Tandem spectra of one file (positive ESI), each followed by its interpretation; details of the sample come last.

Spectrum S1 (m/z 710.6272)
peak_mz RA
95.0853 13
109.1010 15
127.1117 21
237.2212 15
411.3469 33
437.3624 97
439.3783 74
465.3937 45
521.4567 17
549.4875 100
Level 3: TG 40:1 | C43H80O6 | [M+NH4]+. RT 3967 s.
Fragment ions: 95.0853 = C7H11+ | 109.1010 = C8H13+ | 127.1117 = C8H15O+ | 237.2212 = C16H29O+ | 411.3469 = C25H47O4+ | 437.3624 = C27H49O4+ | 439.3783 = C27H51O4+ | 465.3937 = C29H53O4+ | 521.4567 = C33H61O4+ loss of C10H23NO2 | 549.4875 = C35H65O4+ loss of C8H19NO2

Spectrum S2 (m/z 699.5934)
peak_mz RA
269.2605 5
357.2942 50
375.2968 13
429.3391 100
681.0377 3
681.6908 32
Not annotated. RT 3950 s.

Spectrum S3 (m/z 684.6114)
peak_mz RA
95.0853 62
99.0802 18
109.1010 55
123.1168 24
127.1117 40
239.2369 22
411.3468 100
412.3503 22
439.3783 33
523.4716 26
Lipid: TG 38:0 (C41H78O6, [M+NH4]+). RT 3964 s.
Fragment ions: 95.0853 = C7H11+ | 99.0802 = C6H11O+ | 109.1010 = C8H13+ | 123.1168 = C9H15+ | 127.1117 = C8H15O+ | 239.2369 = C16H31O+ | 411.3468 = C25H47O4+ | 439.3783 = C27H51O4+ | 523.4716 = C33H63O4+ loss of C8H19NO2

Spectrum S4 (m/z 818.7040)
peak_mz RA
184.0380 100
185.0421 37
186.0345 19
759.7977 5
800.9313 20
Unassigned. RT 3918 s.

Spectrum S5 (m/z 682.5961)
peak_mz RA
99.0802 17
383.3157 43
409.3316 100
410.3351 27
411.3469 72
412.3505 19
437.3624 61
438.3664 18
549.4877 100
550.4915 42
Level 3: TG 38:1 | C41H76O6 | [M+NH4]+. Only the total of carbons and double bonds is known. RT 3878 s.
Fragment ions: 99.0802 = C6H11O+ | 383.3157 = C23H43O4+ | 409.3316 = C25H45O4+ | 411.3469 = C25H47O4+ | 437.3624 = C27H49O4+ | 549.4877 = C35H65O4+ loss of C6H15NO2

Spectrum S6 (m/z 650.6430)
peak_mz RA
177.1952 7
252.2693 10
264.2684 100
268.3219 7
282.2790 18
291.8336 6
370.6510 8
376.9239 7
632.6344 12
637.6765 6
Lipid: Cer 18:1;O2/24:0 (C42H83NO3, [M+H]+). RT 3928 s.
Fragment ions: 252.2693 = C17H34N+ | 264.2684 = C18H34N+ | 282.2790 = C18H36NO+ | 632.6344 = C42H82NO2+ loss of H2O

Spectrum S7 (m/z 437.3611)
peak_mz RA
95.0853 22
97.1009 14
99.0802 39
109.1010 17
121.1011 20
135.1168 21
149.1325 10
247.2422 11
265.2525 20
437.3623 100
Ion formula C27H49O4+; adduct and structure open. Confidence 0.99. RT 3898 s.
Fragment ions: 95.0853 = C7H11+ | 97.1009 = C7H13+ | 99.0802 = C6H11O+ | 109.1010 = C8H13+ | 121.1011 = C9H13+ | 135.1168 = C10H15+ | 149.1325 = C11H17+ | 247.2422 = C18H31+ loss of C9H18O4 | 265.2525 = C18H33O+ loss of C9H16O3 | 437.3623 = precursor

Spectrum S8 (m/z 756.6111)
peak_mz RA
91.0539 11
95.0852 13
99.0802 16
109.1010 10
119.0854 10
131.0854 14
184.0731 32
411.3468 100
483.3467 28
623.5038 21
Level 3: TG 44:6 | C47H78O6 | [M+NH4]+. RT 3862 s.
Fragment ions: 91.0539 = C7H7+ | 95.0852 = C7H11+ | 99.0802 = C6H11O+ | 109.1010 = C8H13+ | 119.0854 = C9H11+ | 131.0854 = C10H11+ | 411.3468 = C25H47O4+ | 483.3467 = C31H47O4+ | 623.5038 = C41H67O4+ loss of C6H15NO2

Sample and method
Sample origin: Papio anubis
Mass spectrometer: LTQ Orbitrap Velos (Thermo Scientific)
Study design: Study of how moderate maternal nutrient restriction causing intrauterine growth restriction affects fetal baboon cardiac tissue. Lipidomics of fetal heart tissue was done, with fetuses from control-fed or 70% diet-restricted mothers.
Run details: material: fetal cardiac tissue
Title: MetaboLights MTBLS426 - GNPS Sexual dimorphism in the fetal cardiac response to maternal nutrient restriction.
Keywords: Papio anubis
